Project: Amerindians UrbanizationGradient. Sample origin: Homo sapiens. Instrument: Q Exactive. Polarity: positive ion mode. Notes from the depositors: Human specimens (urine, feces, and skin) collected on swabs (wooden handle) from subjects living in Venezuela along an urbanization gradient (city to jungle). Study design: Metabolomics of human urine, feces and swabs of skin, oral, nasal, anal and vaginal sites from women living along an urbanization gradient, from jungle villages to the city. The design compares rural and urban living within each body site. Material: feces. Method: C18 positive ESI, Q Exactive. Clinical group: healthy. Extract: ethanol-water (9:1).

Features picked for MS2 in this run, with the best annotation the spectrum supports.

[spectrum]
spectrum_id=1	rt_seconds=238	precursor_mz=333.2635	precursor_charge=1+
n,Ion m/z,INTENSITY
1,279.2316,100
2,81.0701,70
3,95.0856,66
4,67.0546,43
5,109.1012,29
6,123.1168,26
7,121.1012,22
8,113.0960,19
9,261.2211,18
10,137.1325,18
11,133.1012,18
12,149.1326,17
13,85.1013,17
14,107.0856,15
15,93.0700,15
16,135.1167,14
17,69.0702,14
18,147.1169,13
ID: Likely formula C18H36O5 ([M+H]+, ion C18H37O5+). Class: Fatty Acyls.
Structure candidates for C18H36O5 [M+H]+, most likely first: 0.05 CCCCCC(O)C(O)CC(O)CCCCCCCCC(=O)O (in silico) | 0.04 9,10,13-trihydroxystearic acid, CCCCCC(O)CCC(O)C(O)CCCCCCCC(=O)O | 0.03 9,12,13-trihydroxyoctadecanoic acid, CCCCCC(O)C(O)CCC(O)CCCCCCCC(=O)O (in silico) | 0.88 none of these
Peaks: 67.0546 = C5H7+ | 69.0702 = C5H9+ | 81.0701 = C6H9+ | 85.1013 = C6H13+ | 93.0700 = C7H9+ | 95.0856 = C7H11+ | 107.0856 = C8H11+ | 109.1012 = C8H13+ | 113.0960 = C7H13O+ | 123.1168 = C9H15+ | 133.1012 = C10H13+ | 135.1167 = C10H15+ | 137.1325 = C10H17+ | 147.1169 = C11H15+ | 149.1326 = C11H17+ | 261.2211 = C18H29O+ | 279.2316 = C18H31O2+

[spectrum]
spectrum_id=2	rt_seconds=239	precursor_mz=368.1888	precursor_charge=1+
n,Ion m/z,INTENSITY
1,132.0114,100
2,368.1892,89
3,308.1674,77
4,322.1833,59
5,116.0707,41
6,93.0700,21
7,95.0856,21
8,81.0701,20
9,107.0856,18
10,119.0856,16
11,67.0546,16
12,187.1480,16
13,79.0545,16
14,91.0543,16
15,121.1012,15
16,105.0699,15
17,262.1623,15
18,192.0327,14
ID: Likely formula C19H29NO4S ([M+H]+, ion C19H30NO4S+).
Peaks: 67.0546 = C5H7+ | 79.0545 = C6H7+ | 81.0701 = C6H9+ | 91.0543 = C7H7+ | 93.0700 = C7H9+ | 95.0856 = C7H11+ | 105.0699 = C8H9+ | 107.0856 = C8H11+ | 116.0707 = C5H10NO2+ | 119.0856 = C9H11+ | 132.0114 = C4H6NO2S+ | 187.1480 = C14H19+ | 192.0327 = C6H10NO4S+ | 262.1623 = C16H24NS+ | 308.1674 = C17H26NO2S+ | 322.1833 = C18H28NO2S+ | 368.1892 = precursor

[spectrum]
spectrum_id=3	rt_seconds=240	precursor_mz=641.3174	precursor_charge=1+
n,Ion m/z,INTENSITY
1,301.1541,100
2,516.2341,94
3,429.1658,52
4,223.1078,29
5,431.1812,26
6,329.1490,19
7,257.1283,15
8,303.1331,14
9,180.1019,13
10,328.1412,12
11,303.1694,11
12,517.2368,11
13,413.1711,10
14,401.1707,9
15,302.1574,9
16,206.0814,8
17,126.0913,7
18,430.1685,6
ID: Unassigned.

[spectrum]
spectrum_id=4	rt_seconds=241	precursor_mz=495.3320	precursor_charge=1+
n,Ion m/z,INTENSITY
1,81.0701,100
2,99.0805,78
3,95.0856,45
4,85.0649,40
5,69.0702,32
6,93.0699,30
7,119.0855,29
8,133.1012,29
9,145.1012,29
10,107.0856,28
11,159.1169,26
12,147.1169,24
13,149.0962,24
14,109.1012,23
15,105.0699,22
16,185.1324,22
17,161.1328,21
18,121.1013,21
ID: Composition C28H47O7+; not identified further.
Structure candidates for C28H46O7 [M+H]+, most likely first: 0.10 Pladienolide A, CCC(O)C(C)C1OC1CC(C)C=CC=C(C)C1OC(=O)CC(O)CCC(C)(O)C(O)C=CC1C | 0.07 CCC(O)C(C)C1OC1CC(C)C=CC=CC1OC(=O)C(C)C(O)CCC(C)(O)C(O)C=CC1C | 0.04 CCC(O)C(C)C1OC1CC(C)(O)C=CC=C(C)C1OC(=O)CC(O)CCC(C)(O)CC=CC1C | 0.03 CCC(O)C(C)C1OC1CC(C)C=CC=C(C)C1OC(=O)CC(O)CCC(C)(O)CCC(=O)C1C | 0.76 none of these
Peaks: 69.0702 = C5H9+ | 81.0701 = C6H9+ | 85.0649 = C5H9O+ | 93.0699 = C7H9+ | 95.0856 = C7H11+ | 99.0805 = C6H11O+ | 105.0699 = C8H9+ | 107.0856 = C8H11+ | 109.1012 = C8H13+ | 119.0855 = C9H11+ | 133.1012 = C10H13+ | 145.1012 = C11H13+ | 147.1169 = C11H15+ | 149.0962 = C10H13O+ | 159.1169 = C12H15+ | 161.1328 = C12H17+ | 185.1324 = C14H17+

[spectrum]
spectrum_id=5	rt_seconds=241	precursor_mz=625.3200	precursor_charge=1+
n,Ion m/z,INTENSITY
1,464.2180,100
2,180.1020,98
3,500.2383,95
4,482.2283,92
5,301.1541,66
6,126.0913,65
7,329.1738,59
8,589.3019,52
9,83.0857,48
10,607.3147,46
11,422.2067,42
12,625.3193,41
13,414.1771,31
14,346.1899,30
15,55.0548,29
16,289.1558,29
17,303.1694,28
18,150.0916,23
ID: Likely formula C33H44N4O8 ([M+H]+, ion C33H45N4O8+).
Peaks: 55.0548 = C4H7+ | 83.0857 = C6H11+ | 126.0913 = C7H12NO+ | 150.0916 = C9H12NO+ | 180.1020 = C10H14NO2+ | 289.1558 = C16H21N2O3+ | 301.1541 = C17H21N2O3+ | 303.1694 = C17H23N2O3+ | 329.1738 = C20H25O4+ | 346.1899 = C22H24N3O+ | 422.2067 = C24H28N3O4+ | 464.2180 = C26H30N3O5+ | 482.2283 = C26H32N3O6+ | 500.2383 = C26H34N3O7+ | 589.3019 = C33H41N4O6+ | 607.3147 = C33H43N4O7+ | 625.3193 = precursor

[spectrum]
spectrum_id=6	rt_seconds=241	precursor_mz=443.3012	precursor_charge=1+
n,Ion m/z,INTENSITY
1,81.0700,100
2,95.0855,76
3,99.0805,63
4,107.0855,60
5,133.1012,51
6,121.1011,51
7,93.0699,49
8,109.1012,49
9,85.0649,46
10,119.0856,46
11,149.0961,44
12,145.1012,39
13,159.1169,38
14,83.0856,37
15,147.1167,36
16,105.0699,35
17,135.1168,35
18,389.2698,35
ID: Best formula C24H42O7 as [M+H]+; not identified further.
Peaks: 81.0700 = C6H9+ | 83.0856 = C6H11+ | 85.0649 = C5H9O+ | 93.0699 = C7H9+ | 95.0855 = C7H11+ | 99.0805 = C6H11O+ | 105.0699 = C8H9+ | 107.0855 = C8H11+ | 109.1012 = C8H13+ | 119.0856 = C9H11+ | 133.1012 = C10H13+ | 135.1168 = C10H15+ | 145.1012 = C11H13+ | 147.1167 = C11H15+ | 149.0961 = C10H13O+ | 159.1169 = C12H15+ | 389.2698 = C24H37O4+

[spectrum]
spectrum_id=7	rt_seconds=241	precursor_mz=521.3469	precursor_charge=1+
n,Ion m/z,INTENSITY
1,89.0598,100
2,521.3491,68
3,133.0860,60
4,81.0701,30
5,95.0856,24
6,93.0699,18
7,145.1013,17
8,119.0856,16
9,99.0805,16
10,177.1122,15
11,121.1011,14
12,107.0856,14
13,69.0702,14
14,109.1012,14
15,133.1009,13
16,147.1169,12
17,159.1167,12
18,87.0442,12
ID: Composition C30H49O7+; not identified further. Another ion of the same compound would help confirm this.
Peaks: 69.0702 = C5H9+ | 81.0701 = C6H9+ | 87.0442 = C4H7O2+ | 93.0699 = C7H9+ | 95.0856 = C7H11+ | 99.0805 = C6H11O+ | 107.0856 = C8H11+ | 109.1012 = C8H13+ | 119.0856 = C9H11+ | 133.1009 = C10H13+ | 145.1013 = C11H13+ | 147.1169 = C11H15+ | 159.1167 = C12H15+ | 521.3491 = precursor

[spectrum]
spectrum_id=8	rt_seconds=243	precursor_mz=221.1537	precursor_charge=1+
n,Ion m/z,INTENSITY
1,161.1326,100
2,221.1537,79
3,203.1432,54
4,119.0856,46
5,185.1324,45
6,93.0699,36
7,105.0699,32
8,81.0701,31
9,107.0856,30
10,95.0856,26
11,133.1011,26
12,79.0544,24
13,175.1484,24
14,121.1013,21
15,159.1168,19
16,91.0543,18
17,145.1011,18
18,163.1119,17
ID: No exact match. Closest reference: Walleminone, C=C1CC(O)C(O)C(C)C(=O)CC2C1CC2(C)C ([M+H-H2O]+ 235.1693), shifted by -14.0157 (-CH2). (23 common, 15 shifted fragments) Ion formula C14H21O2+. The formula is firmer than the structure.
Peaks: 79.0544 = C6H7+ | 81.0701 = C6H9+ | 91.0543 = C7H7+ | 93.0699 = C7H9+ | 95.0856 = C7H11+ | 105.0699 = C8H9+ | 107.0856 = C8H11+ | 119.0856 = C9H11+ | 133.1011 = C10H13+ | 145.1011 = C11H13+ | 159.1168 = C12H15+ | 161.1326 = C12H17+ | 163.1119 = C11H15O+ | 175.1484 = C13H19+ | 185.1324 = C14H17+ | 203.1432 = C14H19O+ | 221.1537 = precursor

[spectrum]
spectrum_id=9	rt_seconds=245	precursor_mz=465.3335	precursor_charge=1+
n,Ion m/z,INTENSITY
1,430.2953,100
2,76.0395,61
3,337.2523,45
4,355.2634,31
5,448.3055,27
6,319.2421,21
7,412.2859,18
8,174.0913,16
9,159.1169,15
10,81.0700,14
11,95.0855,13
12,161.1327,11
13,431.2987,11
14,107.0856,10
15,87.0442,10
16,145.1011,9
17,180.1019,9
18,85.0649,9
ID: Likely formula C26H41NO5 ([M+NH4]+, ion C26H45N2O5+).
Structure candidates for C26H41NO5 [M+NH4]+, most likely first: 0.47 7-oxo-glycolithocholate, CC(CCC(=O)NCC(=O)O)C1CCC2C3C(=O)CC4CC(O)CCC4(C)C3CCC12C | 0.53 none of these
Peaks: 76.0395 = C2H6NO2+ | 81.0700 = C6H9+ | 85.0649 = C5H9O+ | 87.0442 = C4H7O2+ | 95.0855 = C7H11+ | 107.0856 = C8H11+ | 145.1011 = C11H13+ | 159.1169 = C12H15+ | 161.1327 = C12H17+ | 174.0913 = C11H12NO+ | 180.1019 = C10H14NO2+ | 319.2421 = C24H31+ | 337.2523 = C24H33O+ | 355.2634 = C24H35O2+ | 412.2859 = C26H38NO3+ | 430.2953 = C26H40NO4+ | 448.3055 = C26H42NO5+

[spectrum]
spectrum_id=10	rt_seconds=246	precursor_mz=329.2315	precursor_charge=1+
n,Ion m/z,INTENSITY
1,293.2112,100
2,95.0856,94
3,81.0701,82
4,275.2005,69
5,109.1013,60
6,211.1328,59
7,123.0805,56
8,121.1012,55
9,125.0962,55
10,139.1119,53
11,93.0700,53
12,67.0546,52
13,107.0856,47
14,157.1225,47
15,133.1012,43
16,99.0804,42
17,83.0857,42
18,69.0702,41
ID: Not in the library, but it fragments like FA 18:2;O offset by +31.9898 = +O2. (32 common, 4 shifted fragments) That gives C18H32O5 ([M+H]+). The formula is firmer than the structure.
Peaks: 67.0546 = C5H7+ | 69.0702 = C5H9+ | 81.0701 = C6H9+ | 83.0857 = C6H11+ | 93.0700 = C7H9+ | 95.0856 = C7H11+ | 99.0804 = C6H11O+ | 107.0856 = C8H11+ | 109.1013 = C8H13+ | 125.0962 = C8H13O+ | 133.1012 = C10H13+ | 139.1119 = C9H15O+ | 275.2005 = C18H27O2+ | 293.2112 = C18H29O3+

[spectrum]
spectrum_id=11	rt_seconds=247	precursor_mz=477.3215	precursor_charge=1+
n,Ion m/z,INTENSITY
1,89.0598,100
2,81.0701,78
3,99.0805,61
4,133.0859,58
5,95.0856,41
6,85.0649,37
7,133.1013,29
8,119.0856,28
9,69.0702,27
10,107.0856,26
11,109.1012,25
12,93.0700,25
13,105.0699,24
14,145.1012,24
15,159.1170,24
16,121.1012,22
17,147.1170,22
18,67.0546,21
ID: Composition C28H45O6+; not identified further.
Peaks: 67.0546 = C5H7+ | 69.0702 = C5H9+ | 81.0701 = C6H9+ | 85.0649 = C5H9O+ | 93.0700 = C7H9+ | 95.0856 = C7H11+ | 99.0805 = C6H11O+ | 105.0699 = C8H9+ | 107.0856 = C8H11+ | 109.1012 = C8H13+ | 119.0856 = C9H11+ | 133.1013 = C10H13+ | 145.1012 = C11H13+ | 147.1170 = C11H15+ | 159.1170 = C12H15+

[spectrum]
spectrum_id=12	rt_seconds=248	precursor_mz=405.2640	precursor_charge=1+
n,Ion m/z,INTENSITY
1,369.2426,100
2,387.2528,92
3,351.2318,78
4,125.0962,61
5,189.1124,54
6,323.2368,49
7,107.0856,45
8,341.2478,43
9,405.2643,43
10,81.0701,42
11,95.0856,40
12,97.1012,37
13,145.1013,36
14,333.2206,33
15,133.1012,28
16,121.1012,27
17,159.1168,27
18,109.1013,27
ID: Likely formula C24H36O5 ([M+H]+, ion C24H37O5+).
Structure candidates for C24H36O5 [M+H]+, most likely first: 0.06 7beta-hydroxy-3,12-dioxo-5beta-cholan-24-oate, CC(CCC(=O)O)C1CCC2C3C(O)CC4CC(=O)CCC4(C)C3CC(=O)C12C | 0.05 3alpha-Hydroxy-1,7-dioxo-5beta-cholan-24-oic Acid, CC(CCC(=O)O)C1CCC2C3C(=O)CC4CC(O)CC(=O)C4(C)C3CCC12C | 0.04 CC(CCC(=O)O)C1CCC2C3C(=O)C(O)C4CC(=O)CCC4(C)C3CCC12C | 0.03 3alpha,11-Dihydroxy-12-oxo-5beta-chol-9(11)-en-24-oic Acid, CC(CCC(=O)O)C1CCC2C3CCC4CC(O)CCC4(C)C3=C(O)C(=O)C12C | 0.82 none of these
Peaks: 81.0701 = C6H9+ | 95.0856 = C7H11+ | 97.1012 = C7H13+ | 107.0856 = C8H11+ | 109.1013 = C8H13+ | 125.0962 = C8H13O+ | 133.1012 = C10H13+ | 145.1013 = C11H13+ | 159.1168 = C12H15+ | 189.1124 = C9H17O4+ | 323.2368 = C23H31O+ | 333.2206 = C24H29O+ | 341.2478 = C23H33O2+ | 351.2318 = C24H31O2+ | 369.2426 = C24H33O3+ | 387.2528 = C24H35O4+ | 405.2643 = precursor

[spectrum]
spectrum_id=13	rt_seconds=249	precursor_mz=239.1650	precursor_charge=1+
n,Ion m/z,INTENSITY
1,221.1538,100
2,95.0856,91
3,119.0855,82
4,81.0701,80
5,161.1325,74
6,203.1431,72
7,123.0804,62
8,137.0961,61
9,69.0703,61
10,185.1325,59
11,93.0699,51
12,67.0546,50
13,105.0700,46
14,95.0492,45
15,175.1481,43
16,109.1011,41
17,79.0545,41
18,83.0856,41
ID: Level 3: related to the [M+H]+ ion of 1-methyl-4-(6-methylhept-5-en-2-yl)-2,3-dioxabicyclo[2.2.2]oct-5-ene, CC(C)=CCCC(C)C12C=CC(C)(CC1)OO2, with +O -CH2 (+1.9793 Da). 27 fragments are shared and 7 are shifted. Formula C14H22O3, [M+H]+. The link is tentative.
Peaks: 67.0546 = C5H7+ | 69.0703 = C5H9+ | 79.0545 = C6H7+ | 81.0701 = C6H9+ | 83.0856 = C6H11+ | 93.0699 = C7H9+ | 95.0492 = C6H7O+ | 95.0856 = C7H11+ | 105.0700 = C8H9+ | 109.1011 = C8H13+ | 119.0855 = C9H11+ | 123.0804 = C8H11O+ | 137.0961 = C9H13O+ | 161.1325 = C12H17+ | 175.1481 = C13H19+ | 203.1431 = C14H19O+ | 221.1538 = C14H21O2+

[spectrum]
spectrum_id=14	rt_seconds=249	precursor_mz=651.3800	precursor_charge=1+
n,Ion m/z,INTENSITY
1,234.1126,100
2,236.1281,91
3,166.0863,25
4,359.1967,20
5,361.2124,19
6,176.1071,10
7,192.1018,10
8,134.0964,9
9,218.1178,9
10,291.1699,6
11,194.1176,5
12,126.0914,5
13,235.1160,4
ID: Unassigned.

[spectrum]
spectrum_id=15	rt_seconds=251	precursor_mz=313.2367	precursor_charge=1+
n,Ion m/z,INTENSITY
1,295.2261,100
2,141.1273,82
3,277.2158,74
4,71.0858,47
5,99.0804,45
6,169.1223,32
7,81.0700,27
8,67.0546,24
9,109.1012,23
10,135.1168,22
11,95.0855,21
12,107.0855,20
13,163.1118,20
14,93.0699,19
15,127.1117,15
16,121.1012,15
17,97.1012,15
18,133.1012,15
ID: Level 3: related to FA 18:2;O, with +O (+15.9949 Da). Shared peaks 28, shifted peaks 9. Formula C18H32O4, [M+H]+. Most simply an extra oxygen (hydroxylated or oxidized form), position undetermined. The link is tentative.
Peaks: 67.0546 = C5H7+ | 71.0858 = C5H11+ | 81.0700 = C6H9+ | 93.0699 = C7H9+ | 95.0855 = C7H11+ | 97.1012 = C7H13+ | 99.0804 = C6H11O+ | 107.0855 = C8H11+ | 109.1012 = C8H13+ | 127.1117 = C8H15O+ | 133.1012 = C10H13+ | 135.1168 = C10H15+ | 163.1118 = C11H15O+ | 169.1223 = C10H17O2+ | 277.2158 = C18H29O2+ | 295.2261 = C18H31O3+

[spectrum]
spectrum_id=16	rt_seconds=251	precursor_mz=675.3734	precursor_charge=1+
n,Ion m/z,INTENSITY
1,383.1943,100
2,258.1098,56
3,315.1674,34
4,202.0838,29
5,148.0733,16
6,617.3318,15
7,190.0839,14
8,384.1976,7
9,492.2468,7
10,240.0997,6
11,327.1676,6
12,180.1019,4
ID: No confident match or formula.

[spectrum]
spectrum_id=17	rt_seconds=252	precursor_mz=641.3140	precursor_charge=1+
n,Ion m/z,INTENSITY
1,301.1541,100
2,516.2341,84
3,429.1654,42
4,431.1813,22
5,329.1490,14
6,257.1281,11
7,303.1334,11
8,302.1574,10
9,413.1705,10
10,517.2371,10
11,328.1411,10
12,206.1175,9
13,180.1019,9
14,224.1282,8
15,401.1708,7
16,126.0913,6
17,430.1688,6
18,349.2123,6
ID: Unknown.

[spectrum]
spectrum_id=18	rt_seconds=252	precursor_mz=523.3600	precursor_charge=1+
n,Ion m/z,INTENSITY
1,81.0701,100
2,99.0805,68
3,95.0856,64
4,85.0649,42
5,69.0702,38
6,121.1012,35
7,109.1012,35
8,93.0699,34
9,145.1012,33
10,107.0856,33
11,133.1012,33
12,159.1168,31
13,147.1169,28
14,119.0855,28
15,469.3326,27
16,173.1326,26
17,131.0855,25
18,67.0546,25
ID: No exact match. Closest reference: 2alpha,3beta,12alpha,21,24(R),25-Hexahydroxylanost-8-ene, CC(C)(O)C(O)CCC(CO)C1CCC2(C)C3=C(CC(O)C12C)C1(C)CC(O)C(O)C(C)(C)C1CC3 ([M+H]+ 509.3837), shifted by +13.9793 (+O -H2). (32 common, 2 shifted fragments) Likely C30H50O7, observed as [M+H]+. The link is tentative.
Peaks: 67.0546 = C5H7+ | 69.0702 = C5H9+ | 81.0701 = C6H9+ | 85.0649 = C5H9O+ | 93.0699 = C7H9+ | 95.0856 = C7H11+ | 107.0856 = C8H11+ | 109.1012 = C8H13+ | 119.0855 = C9H11+ | 131.0855 = C10H11+ | 133.1012 = C10H13+ | 145.1012 = C11H13+ | 147.1169 = C11H15+ | 159.1168 = C12H15+ | 173.1326 = C13H17+

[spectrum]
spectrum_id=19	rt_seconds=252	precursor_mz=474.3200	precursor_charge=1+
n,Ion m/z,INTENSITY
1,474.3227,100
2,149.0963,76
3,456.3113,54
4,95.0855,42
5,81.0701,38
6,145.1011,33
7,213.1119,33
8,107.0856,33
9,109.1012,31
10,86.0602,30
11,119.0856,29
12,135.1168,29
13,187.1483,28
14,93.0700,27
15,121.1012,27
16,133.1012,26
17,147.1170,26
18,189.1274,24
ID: Ion formula probably C28H44NO5+.
Peaks: 81.0701 = C6H9+ | 86.0602 = C4H8NO+ | 93.0700 = C7H9+ | 95.0855 = C7H11+ | 107.0856 = C8H11+ | 109.1012 = C8H13+ | 119.0856 = C9H11+ | 133.1012 = C10H13+ | 135.1168 = C10H15+ | 145.1011 = C11H13+ | 147.1170 = C11H15+ | 149.0963 = C10H13O+ | 187.1483 = C14H19+ | 189.1274 = C13H17O+ | 213.1119 = C11H17O4+ | 456.3113 = C28H42NO4+ | 474.3227 = precursor

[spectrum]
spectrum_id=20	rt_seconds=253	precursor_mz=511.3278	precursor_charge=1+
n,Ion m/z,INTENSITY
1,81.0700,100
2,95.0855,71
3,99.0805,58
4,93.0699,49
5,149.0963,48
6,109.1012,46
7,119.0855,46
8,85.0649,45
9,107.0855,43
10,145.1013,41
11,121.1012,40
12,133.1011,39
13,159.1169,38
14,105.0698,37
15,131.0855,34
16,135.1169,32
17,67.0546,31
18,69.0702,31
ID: C28H46O8, [M+H]+: CC(CC(O)C(C)(O)C1CCC2(O)C3=CC(=O)C4CC(O)C(O)CC4(C)C3CCC12C)C(C)(O)CO or an isomer (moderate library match).
Peaks: 67.0546 = C5H7+ | 81.0700 = C6H9+ | 85.0649 = C5H9O+ | 93.0699 = C7H9+ | 95.0855 = C7H11+ | 99.0805 = C6H11O+ | 105.0698 = C8H9+ | 107.0855 = C8H11+ | 109.1012 = C8H13+ | 119.0855 = C9H11+ | 131.0855 = C10H11+ | 145.1013 = C11H13+ | 149.0963 = C10H13O+ | 159.1169 = C12H15+

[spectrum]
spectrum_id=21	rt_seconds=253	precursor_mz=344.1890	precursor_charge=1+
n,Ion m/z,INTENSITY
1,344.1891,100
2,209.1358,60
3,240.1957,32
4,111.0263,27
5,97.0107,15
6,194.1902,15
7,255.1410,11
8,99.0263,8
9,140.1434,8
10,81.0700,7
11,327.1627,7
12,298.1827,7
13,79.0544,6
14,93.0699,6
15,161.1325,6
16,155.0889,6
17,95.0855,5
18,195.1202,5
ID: Composition C17H30NO4S+; not identified further.
Peaks: 79.0544 = C6H7+ | 81.0700 = C6H9+ | 93.0699 = C7H9+ | 95.0855 = C7H11+ | 97.0107 = C5H5S+ | 99.0263 = C5H7S+ | 111.0263 = C6H7S+ | 140.1434 = C9H18N+ | 155.0889 = C9H15S+ | 161.1325 = C12H17+ | 194.1902 = C13H24N+ | 195.1202 = C12H19S+ | 209.1358 = C13H21S+ | 240.1957 = C14H26NO2+ | 255.1410 = C14H23O2S+ | 298.1827 = C16H28NO2S+ | 327.1627 = C17H27O4S+ | 344.1891 = precursor

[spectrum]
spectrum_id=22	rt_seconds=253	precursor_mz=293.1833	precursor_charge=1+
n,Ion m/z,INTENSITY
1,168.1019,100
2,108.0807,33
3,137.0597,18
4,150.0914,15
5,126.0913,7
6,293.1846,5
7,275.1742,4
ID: Composition C16H25N2O3+; not identified further.
Peaks: 108.0807 = C7H10N+ | 126.0913 = C7H12NO+ | 137.0597 = C8H9O2+ | 150.0914 = C9H12NO+ | 168.1019 = C9H14NO2+ | 275.1742 = C16H23N2O2+ | 293.1846 = precursor

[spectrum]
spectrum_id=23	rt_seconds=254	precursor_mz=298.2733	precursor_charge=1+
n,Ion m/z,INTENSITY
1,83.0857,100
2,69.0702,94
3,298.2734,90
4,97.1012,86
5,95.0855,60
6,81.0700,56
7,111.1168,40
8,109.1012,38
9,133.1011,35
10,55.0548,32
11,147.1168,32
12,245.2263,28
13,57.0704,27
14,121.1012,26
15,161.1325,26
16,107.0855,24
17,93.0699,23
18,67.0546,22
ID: Composition C18H36NO2+; not identified further.
Peaks: 55.0548 = C4H7+ | 57.0704 = C4H9+ | 67.0546 = C5H7+ | 69.0702 = C5H9+ | 81.0700 = C6H9+ | 83.0857 = C6H11+ | 93.0699 = C7H9+ | 95.0855 = C7H11+ | 97.1012 = C7H13+ | 107.0855 = C8H11+ | 109.1012 = C8H13+ | 111.1168 = C8H15+ | 133.1011 = C10H13+ | 147.1168 = C11H15+ | 161.1325 = C12H17+ | 245.2263 = C18H29+ | 298.2734 = precursor

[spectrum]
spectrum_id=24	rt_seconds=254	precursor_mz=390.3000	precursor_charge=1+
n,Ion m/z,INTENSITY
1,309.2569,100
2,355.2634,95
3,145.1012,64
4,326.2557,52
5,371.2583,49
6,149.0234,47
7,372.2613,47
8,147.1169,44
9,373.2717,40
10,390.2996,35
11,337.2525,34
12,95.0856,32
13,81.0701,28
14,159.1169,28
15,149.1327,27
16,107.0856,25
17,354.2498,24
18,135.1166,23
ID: Composition C24H40NO3+; not identified further.
Structure candidates, most likely first: 0.07 CC(CCC(=O)O)C1CCC2C3=CCC4CCCCC4(C)C3CC(=O)C21C as [M+NH4]+ (in silico) | 0.03 CC(CCC(=O)O)C1CCC2C3CCC4CC(N)CCC4(C)C3CC(=O)C12C as [M+H]+ (in silico) | 0.90 none of these
Peaks: 81.0701 = C6H9+ | 95.0856 = C7H11+ | 107.0856 = C8H11+ | 135.1166 = C10H15+ | 145.1012 = C11H13+ | 147.1169 = C11H15+ | 149.0234 = C8H5O3+ | 149.1327 = C11H17+ | 159.1169 = C12H15+ | 309.2569 = C23H33+ | 337.2525 = C24H33O+ | 355.2634 = C24H35O2+ | 373.2717 = C24H37O3+ | 390.2996 = precursor

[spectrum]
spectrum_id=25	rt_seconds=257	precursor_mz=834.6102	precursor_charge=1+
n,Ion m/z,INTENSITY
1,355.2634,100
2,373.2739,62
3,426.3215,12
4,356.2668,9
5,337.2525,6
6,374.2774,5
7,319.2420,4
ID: Composition C48H84NO10+; not identified further.
Peaks: 319.2420 = C24H31+ | 337.2525 = C24H33O+ | 355.2634 = C24H35O2+ | 373.2739 = C24H37O3+ | 426.3215 = C24H44NO5+

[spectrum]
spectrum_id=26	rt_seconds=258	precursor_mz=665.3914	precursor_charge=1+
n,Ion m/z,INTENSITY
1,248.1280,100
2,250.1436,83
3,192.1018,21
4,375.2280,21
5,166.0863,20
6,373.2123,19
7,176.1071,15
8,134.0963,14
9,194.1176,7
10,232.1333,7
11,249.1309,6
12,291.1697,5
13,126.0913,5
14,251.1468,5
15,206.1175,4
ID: Not annotated.

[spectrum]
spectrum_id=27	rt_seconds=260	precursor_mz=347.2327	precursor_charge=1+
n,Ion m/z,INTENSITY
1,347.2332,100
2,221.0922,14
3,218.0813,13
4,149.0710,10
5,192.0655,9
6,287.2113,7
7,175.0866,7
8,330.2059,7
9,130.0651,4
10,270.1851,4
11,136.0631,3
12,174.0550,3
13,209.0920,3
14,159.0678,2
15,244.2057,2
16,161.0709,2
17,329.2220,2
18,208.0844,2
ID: Composition C20H31N2O3+; not identified further.
Peaks: 130.0651 = C9H8N+ | 136.0631 = C7H8N2O+• | 149.0710 = C8H9N2O+ | 159.0678 = C10H9NO+• | 161.0709 = C9H9N2O+ | 174.0550 = C10H8NO2+ | 175.0866 = C10H11N2O+ | 192.0655 = C10H10NO3+ | 208.0844 = C10H12N2O3+• | 209.0920 = C10H13N2O3+ | 218.0813 = C12H12NO3+ | 221.0922 = C11H13N2O3+ | 244.2057 = C17H26N+ | 270.1851 = C18H24NO+ | 287.2113 = C18H27N2O+ | 329.2220 = C20H29N2O2+ | 330.2059 = C20H28NO3+ | 347.2332 = precursor

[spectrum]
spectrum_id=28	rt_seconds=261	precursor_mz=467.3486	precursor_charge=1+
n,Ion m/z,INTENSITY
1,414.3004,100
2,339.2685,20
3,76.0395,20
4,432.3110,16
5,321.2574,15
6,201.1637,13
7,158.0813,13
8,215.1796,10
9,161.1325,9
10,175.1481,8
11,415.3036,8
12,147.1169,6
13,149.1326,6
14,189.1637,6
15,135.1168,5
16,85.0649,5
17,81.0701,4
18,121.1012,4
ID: Level 3: C26H43NO5 | [M+NH4]+ | Glycoursodeoxycholic acid or isomer | CC(CCC(=O)NCC(=O)O)C1CCC2C3C(O)CC4CC(O)CCC4(C)C3CCC12C.
Peaks: 76.0395 = C2H6NO2+ | 81.0701 = C6H9+ | 147.1169 = C11H15+ | 149.1326 = C11H17+ | 158.0813 = C7H12NO3+ | 161.1325 = C12H17+ | 175.1481 = C13H19+ | 189.1637 = C14H21+ | 201.1637 = C15H21+ | 215.1796 = C16H23+ | 321.2574 = C24H33+ | 339.2685 = C24H35O+ | 414.3004 = C26H40NO3+ | 432.3110 = C26H42NO4+

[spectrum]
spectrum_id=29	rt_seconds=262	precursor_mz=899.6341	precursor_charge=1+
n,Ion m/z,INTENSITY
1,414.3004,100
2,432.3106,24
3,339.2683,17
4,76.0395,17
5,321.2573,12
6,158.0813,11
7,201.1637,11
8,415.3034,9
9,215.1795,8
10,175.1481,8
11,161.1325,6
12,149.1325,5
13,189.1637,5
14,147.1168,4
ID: Composition C52H87N2O10+; not identified further.
Structure candidates for C26H43NO5 [2M+H]+, most likely first: 0.30 glycodeoxycholic acid, CC(CCC(=O)NCC(=O)O)C1CCC2C3CCC4CC(O)CCC4(C)C3CC(O)C12C | 0.29 Glycoursodeoxycholic acid, CC(CCC(=O)NCC(=O)O)C1CCC2C3C(O)CC4CC(O)CCC4(C)C3CCC12C | 0.04 Glycohyodeoxycholic acid, CC(CCC(=O)NCC(=O)O)C1CCC2C3CC(O)C4CC(O)CCC4(C)C3CCC12C | 0.37 none of these
Peaks: 76.0395 = C2H6NO2+ | 147.1168 = C11H15+ | 149.1325 = C11H17+ | 158.0813 = C7H12NO3+ | 161.1325 = C12H17+ | 175.1481 = C13H19+ | 189.1637 = C14H21+ | 201.1637 = C15H21+ | 215.1795 = C16H23+ | 321.2573 = C24H33+ | 339.2683 = C24H35O+ | 414.3004 = C26H40NO3+ | 432.3106 = C26H42NO4+
